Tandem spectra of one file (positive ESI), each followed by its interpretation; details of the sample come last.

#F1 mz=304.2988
strong (50-100%):
304.3007 [precursor]
medium (15-50%):
80.0499 [C5H6N+]
weak (0-15%):
226.8945 90.9767 57.0704 [C4H9+] 253.8811 180.1032 182.1182 95.0858 [C7H11+] 84.9595
ID: [M]+ of C21H38N: Cetylpyridinium, CCCCCCCCCCCCCCCC[n+]1ccccc1, or an isomer much like it. Estimated probability 0.92. Observed at 7.6 min.
Possible structures for C21H38N [M]+ (probability): 0.92 Cetylpyridinium, CCCCCCCCCCCCCCCC[n+]1ccccc1; 0.08 other

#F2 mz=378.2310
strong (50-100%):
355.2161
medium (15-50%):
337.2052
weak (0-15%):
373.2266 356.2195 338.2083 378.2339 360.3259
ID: Unknown. Observed at 7.2 min.

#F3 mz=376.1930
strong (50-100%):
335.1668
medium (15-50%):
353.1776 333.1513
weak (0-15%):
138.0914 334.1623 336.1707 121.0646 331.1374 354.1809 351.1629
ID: Unassigned. Observed at 8.0 min.

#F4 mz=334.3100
strong (50-100%):
334.3105 [precursor]
medium (15-50%):
57.0704 [C4H9+] 95.0857 [C7H11+] 81.0701 [C6H9+]
weak (0-15%):
109.1012 [C8H13+] 67.0547 [C5H7+] 69.0702 [C5H9+] 55.0547 [C4H7+] 107.0858 [C8H11+] 72.0814 [C4H10N+]
ID: Composition C22H40NO+; not identified further. Class: Fatty Acyls. Estimated probability 1.00. Observed at 8.4 min.

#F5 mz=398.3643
strong (50-100%):
86.0966 [C5H12N+] 132.1022 [C6H14NO2+]
weak (0-15%):
95.0858 [C7H11+] 57.0705 109.1013 [C8H13+] 111.0804 69.0701 171.1168 137.0961 121.1017
ID: C24H47NO3, [M+H]+: CCCCCCCCCCCCCCCCCC(=O)NC(CC(C)C)C(=O)O or an isomer (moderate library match). Branching and double-bond position are not determined by this spectrum. Observed at 8.8 min.

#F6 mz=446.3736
strong (50-100%):
428.3655 [C27H46N3O+ (H2O lost)] 165.0913 [C10H13O2+]
medium (15-50%):
164.0835 [C10H12O2+•] 429.3689
weak (0-15%):
205.1228 [C13H17O2+] 166.0953 69.0702
ID: Best formula C27H47N3O2 as [M+H]+; not identified further. Observed at 8.8 min.

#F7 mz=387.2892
strong (50-100%):
191.1068 [C12H15O2+]
medium (15-50%):
175.1119 [C12H15O+] 205.1225 [C13H17O2+] 151.0755 [C9H11O2+] 177.0912 [C11H13O2+] 387.2898 [precursor] 189.1275 [C13H17O+]
weak (0-15%):
161.0963 [C11H13O+] 135.0804 [C9H11O+] 192.1103
ID: Ion formula probably C25H39O3+. Estimated probability 0.89. Observed at 7.4 min.

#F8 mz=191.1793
strong (50-100%):
191.1796 [precursor] 121.1013 [C9H13+ (C5H10 lost)]
medium (15-50%):
95.0856 [C7H11+ (C7H12 lost)] 135.1169 [C10H15+ (C4H8 lost)] 105.9630 109.1013 [C8H13+ (C6H10 lost)] 107.0856 [C8H11+ (C6H12 lost)] 168.9462 93.0699 [C7H9+ (C7H14 lost)] 69.0703 [C5H9+]
ID: Composition C14H23+; not identified further. Estimated probability 0.99. Observed at 7.5 min.

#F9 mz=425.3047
strong (50-100%):
425.3046 [precursor]
medium (15-50%):
81.0701 [C6H9+] 109.1014 [C8H13+]
weak (0-15%):
95.0856 [C7H11+] 267.1742 [C19H23O+] 99.0807 [C6H11O+] 121.1015 [C9H13+] 135.1170 [C10H15+] 107.0497 [C7H7O+] 69.0703 [C5H9+]
ID: Composition C28H41O3+; not identified further. Class: Steroids and steroid derivatives. Estimated probability 1.00. Observed at 7.8 min.

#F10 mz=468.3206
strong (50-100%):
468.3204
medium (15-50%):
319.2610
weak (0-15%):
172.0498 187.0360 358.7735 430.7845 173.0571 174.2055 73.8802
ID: Unknown. Observed at 8.3 min.

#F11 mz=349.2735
strong (50-100%):
179.1432 [C12H19O+] 349.2741 [precursor]
weak (0-15%):
123.0808 [C8H11O+] 109.0648 [C7H9O+] 331.2627 [C22H35O2+ (H2O lost)] 180.1465 71.0858 107.0854
ID: Composition C22H37O3+; not identified further. Estimated probability 1.00. Observed at 8.0 min.

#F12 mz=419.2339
strong (50-100%):
251.0468 [C12H12O4P+] 307.1092 [C16H20O4P+] 363.1725 [C20H28O4P+ (C4H8 lost)]
medium (15-50%):
57.0705 [C4H9+]
weak (0-15%):
252.0511 308.1106 364.1764
ID: Composition C24H36O4P+; not identified further. Possibly formed in the source. Estimated probability 0.99. Observed at 8.0 min.

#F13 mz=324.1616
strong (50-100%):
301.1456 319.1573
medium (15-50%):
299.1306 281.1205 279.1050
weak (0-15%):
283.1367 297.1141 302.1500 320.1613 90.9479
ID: Unassigned. Observed at 7.6 min.

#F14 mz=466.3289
strong (50-100%):
294.3155 [C20H40N+]
medium (15-50%):
312.3260 [C20H42NO+] 448.3197 [C23H47NO5P+ (H2O lost)]
weak (0-15%):
466.3311 [precursor] 295.3195 84.0811 [C5H10N+] 155.0107 [C3H8O5P+] 392.2933 [C20H43NO4P+ (C3H6O2 lost)] 313.3279 55.0548
ID: Ion C23H49NO6P+, likely [M+H]+ of C23H48NO6P; structure open. Estimated probability 0.97. Observed at 7.1 min.
Possible structures for C23H48NO6P [M+H]+ (probability): 0.09 CCCCCCCCC=CCCCCCCCCNCCOP(=O)(O)OCC(O)CO (in silico); 0.91 other

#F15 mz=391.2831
strong (50-100%):
177.0913 [C11H13O2+] 137.0600 [C8H9O2+]
medium (15-50%):
149.0238 [C8H5O3+] 191.1064 [C12H15O2+]
weak (0-15%):
163.0755 [C10H11O2+] 165.0911 [C10H13O2+] 373.2747 [C24H37O3+ (H2O lost)] 175.0760 [C11H11O2+] 150.0688 372.2665
ID: Composition C24H39O4+; not identified further. Estimated probability 0.99. Observed at 7.1 min.

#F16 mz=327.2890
strong (50-100%):
57.0704 [C4H9+] 71.0859 [C5H11+] 81.0701 [C6H9+] 141.1275 [C9H17O+] 97.1013 [C7H13+] 83.0857 [C6H11+] 95.0856 [C7H11+] 69.0702 [C5H9+] 123.1170 [C9H15+]
medium (15-50%):
299.2570 [C18H35O3+ (C2H4 lost)]
ID: Composition C20H39O3+; not identified further. Estimated probability 1.00. Observed at 8.5 min.

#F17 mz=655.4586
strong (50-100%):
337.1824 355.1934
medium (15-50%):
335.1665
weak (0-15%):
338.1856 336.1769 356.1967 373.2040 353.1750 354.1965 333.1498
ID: No confident match or formula. Observed at 7.0 min.

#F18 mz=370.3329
strong (50-100%):
86.0966 [C5H12N+] 132.1019 [C6H14NO2+]
weak (0-15%):
78.0371 95.0858 [C7H11+] 81.0702 [C6H9+] 71.0858 [C5H11+] 334.3199 109.1014 72.0807 83.0723
ID: Ion C22H44NO3+, likely [M+H]+ of C22H43NO3; structure open. Class: Carboxylic acids and derivatives. Estimated probability 0.98. Observed at 8.2 min.
Possible structures for C22H43NO3 [M+H]+ (probability): 0.30 Leu-C16:0, CCCCCCCCCCCCCCCC(=O)NC(CC(C)C)C(=O)O; 0.09 N-Palmitoyl isoleucine, CCCCCCCCCCCCCCCC(=O)NC(C(=O)O)C(C)CC; 0.61 other

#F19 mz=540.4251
strong (50-100%):
340.3216 [C21H42NO2+]
medium (15-50%):
283.2632 [C18H35O2+] 123.1168 [C9H15+] 102.0914 [C5H12NO+] 540.4257 [precursor]
weak (0-15%):
258.9814 81.0700 [C6H9+] 260.9803 341.3253 84.0810 [C5H10N+]
ID: Ion C31H58NO6+, likely [M+H]+ of C31H57NO6; structure open. Class: Fatty Acyls. Estimated probability 0.94. Observed at 7.3 min.
Possible structures for C31H57NO6 [M+H]+ (probability): 0.23 CCCCCCCCCCCCCCCC(=O)OCCN1C(C)(C)CC(OC(=O)CCC(=O)O)CC1(C)C (in silico); 0.77 other

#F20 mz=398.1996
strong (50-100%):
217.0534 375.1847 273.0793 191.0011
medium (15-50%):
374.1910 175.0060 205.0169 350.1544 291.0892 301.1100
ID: No confident match or formula. Observed at 7.2 min.

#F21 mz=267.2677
strong (50-100%):
57.0704 [C4H9+] 71.0859 [C5H11+] 81.0702 [C6H9+] 95.0858 [C7H11+] 141.1274 [C9H17O+]
medium (15-50%):
109.1013 [C8H13+] 123.1171 [C9H15+] 220.8840 113.9638 69.0702 [C5H9+]
ID: Composition C18H35O+; not identified further. Class: Fatty Acyls. Estimated probability 1.00. Observed at 7.5 min.

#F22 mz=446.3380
strong (50-100%):
165.0912 [C10H13O2+] 151.0752 [C9H11O2+]
medium (15-50%):
191.1063 [C12H15O2+]
weak (0-15%):
205.1230 [C13H17O2+] 150.0676 [C9H10O2+•] 83.0858 [C6H11+] 446.3378 [precursor] 428.3274 [C26H42N3O2+ (H2O lost)] 90.9766 69.0703 [C5H9+]
ID: Level 4: C26H43N3O3 | [M+H]+. Observed at 8.3 min.

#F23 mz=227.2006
strong (50-100%):
69.0702 [C5H9+] 83.0858 [C6H11+] 95.0857 [C7H11+] 135.1172 57.0705 [C4H9+] 191.1801 [C14H23+ (2 H2O lost)]
medium (15-50%):
109.1015 [C8H13+] 121.1018 [C9H13+] 81.0703 [C6H9+] 71.0859 [C5H11+]
ID: Composition C14H27O2+; not identified further. Estimated probability 1.00. Observed at 7.0 min.

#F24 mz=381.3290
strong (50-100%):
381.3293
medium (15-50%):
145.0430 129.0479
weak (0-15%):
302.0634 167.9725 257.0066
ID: No confident match or formula. Observed at 7.5 min.

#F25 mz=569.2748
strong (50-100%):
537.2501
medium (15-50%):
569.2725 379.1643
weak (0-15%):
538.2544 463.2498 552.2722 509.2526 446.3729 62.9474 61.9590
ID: No annotation. Observed at 7.8 min.

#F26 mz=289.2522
strong (50-100%):
289.2522 [precursor] 271.2421 [C20H31+ (H2O lost)]
medium (15-50%):
109.1014 [C8H13+] 95.0855 [C7H11+] 161.1328 [C12H17+] 123.1167 [C9H15+] 149.1325 [C11H17+] 107.0856 [C8H11+] 215.1784 [C16H23+ (C4H10O lost)] 163.1482 [C12H19+]
ID: Composition C20H33O+; not identified further. Estimated probability 1.00. Observed at 8.1 min.

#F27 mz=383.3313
strong (50-100%):
383.3311 [precursor]
medium (15-50%):
365.3209 [C27H41+ (H2O lost)] 95.0858 [C7H11+] 109.1013 [C8H13+] 191.0013 133.1013 [C10H13+] 81.0702 [C6H9+] 159.1169 [C12H15+] 157.1015 [C12H13+]
weak (0-15%):
121.1012 [C9H13+]
ID: The ion is best explained as C27H43O+. Observed at 8.4 min.

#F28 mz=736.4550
strong (50-100%):
165.0913 [C10H13O2+] 179.0487 308.0915
medium (15-50%):
162.0217 [C5H8NO3S+] 233.0590 76.0219 [C2H6NS+]
weak (0-15%):
144.0113 [C5H6NO2S+] 293.1889 91.9264 130.0499 [C5H8NO3+]
ID: Composition C39H66N3O8S+; not identified further. Estimated probability 0.96. Observed at 8.2 min.

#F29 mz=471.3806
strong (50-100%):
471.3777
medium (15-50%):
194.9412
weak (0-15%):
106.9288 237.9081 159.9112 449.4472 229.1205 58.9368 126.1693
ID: No confident match or formula. Observed at 8.3 min.

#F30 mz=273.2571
strong (50-100%):
273.2577 [precursor]
medium (15-50%):
149.1328 [C11H17+] 163.1480 [C12H19+] 95.0856 [C7H11+] 123.1169 [C9H15+] 203.1795 [C15H23+ (C5H10 lost)] 217.1956 [C16H25+ (C4H8 lost)] 109.1012 [C8H13+] 81.0702 [C6H9+] 135.1165 [C10H15+]
ID: Composition C20H33+; not identified further. Estimated probability 1.00. Observed at 8.2 min.

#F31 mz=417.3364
strong (50-100%):
137.0599 [C8H9O2+]
weak (0-15%):
177.0913 [C11H13O2+] 207.1022 [C12H15O3+] 163.0752 [C10H11O2+] 69.0702 [C5H9+] 83.0858 [C6H11+] 217.1225 [C14H17O2+] 109.1014 [C8H13+] 81.0701 [C6H9+] 151.0750 [C9H11O2+]
ID: Composition C27H45O3+; not identified further. Estimated probability 0.99. Observed at 7.3 min.

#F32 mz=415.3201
strong (50-100%):
177.0912 [C11H13O2+] 137.0600 [C8H9O2+] 191.1067 [C12H15O2+] 163.0758 [C10H11O2+]
medium (15-50%):
205.1227 [C13H17O2+] 161.0964 [C11H13O+] 175.1126 [C12H15O+]
weak (0-15%):
95.0855 [C7H11+] 415.3201 [precursor] 81.0701 [C6H9+]
ID: Composition C27H43O3+; not identified further. Estimated probability 0.99. Observed at 8.0 min.
Possible structures (probability): 0.24 Cc1cc(O)cc2c1OC(C)(CCCC(C)CCCC(C)CCCC(C)C(=O)O)CC2 as [M+H-H2O]+; 0.04 CC(C)=CCC(=O)C(C)CCCC(C)CCCC1(C)CCc2cc(O)cc(C)c2O1 as [M+H]+ (in silico); 0.72 other

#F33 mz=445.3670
strong (50-100%):
165.0912 [C10H13O2+]
weak (0-15%):
69.0702 [C5H9+] 163.1119 [C11H15O+] 191.1068 [C12H15O2+] 149.0963 [C10H13O+] 205.1227 [C13H17O2+] 83.0858 [C6H11+] 95.0856 71.0857 151.0761
ID: Composition C29H49O3+; not identified further. Class: Prenol lipids. Estimated probability 1.00. Observed at 8.2 min.

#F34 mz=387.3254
strong (50-100%):
135.1168 [C10H15+] 95.0856 [C7H11+] 387.3264 [precursor] 149.1328 [C11H17+] 121.1013 [C9H13+] 81.0701 [C6H9+] 109.1012 [C8H13+]
medium (15-50%):
163.1483 [C12H19+] 107.0857 [C8H11+] 323.2744 [C24H35+ (C2H8O2 lost)]
ID: Level 3: related to the [M+H-H2O]+ ion of Lithocholic acid, CC(CCC(=O)O)C1CCC2C3CCC4CC(O)CCC4(C)C3CCC12C, with +C2H4 (+28.0313 Da). That gives C26H43O2+. The formula is firmer than the structure. Observed at 8.3 min.

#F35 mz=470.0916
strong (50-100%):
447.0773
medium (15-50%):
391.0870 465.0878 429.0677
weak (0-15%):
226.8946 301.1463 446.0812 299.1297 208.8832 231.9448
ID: Not annotated. Observed at 7.5 min.

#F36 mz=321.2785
strong (50-100%):
81.0701 [C6H9+] 95.0857 [C7H11+] 67.0546 [C5H7+] 151.1120 [C10H15O+] 274.8534 69.0703 [C5H9+] 121.1015 [C9H13+]
medium (15-50%):
113.0599 [C6H9O2+] 87.0443 [C4H7O2+] 321.2795 [precursor]
ID: Composition C21H37O2+; not identified further. Estimated probability 0.99. Observed at 7.4 min.

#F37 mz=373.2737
strong (50-100%):
177.0913 [C11H13O2+] 137.0598 [C8H9O2+] 163.0756 [C10H11O2+]
medium (15-50%):
191.1068 [C12H15O2+] 161.0963 [C11H13O+] 373.2744 [precursor] 175.1119 [C12H15O+]
weak (0-15%):
147.0808 [C10H11O+] 95.0855 [C7H11+] 178.0942
ID: Composition C24H37O3+; not identified further. Estimated probability 0.99. Observed at 7.1 min.

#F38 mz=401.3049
strong (50-100%):
149.0964 [C10H13O+]
medium (15-50%):
189.1274 [C13H17O+]
weak (0-15%):
175.1118 [C12H15O+] 165.0905 [C10H13O2+] 135.0808 [C9H11O+] 69.0703 [C5H9+] 107.9634 95.0848 [C7H11+] 83.0862 [C6H11+]
ID: Ion formula probably C26H41O3+. Estimated probability 0.89. Observed at 7.7 min.

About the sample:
Species: Homo sapiens
Instrument: Q Exactive
Material: feces
Method: C18 RP-UHPLC Q Exactive positive
Title: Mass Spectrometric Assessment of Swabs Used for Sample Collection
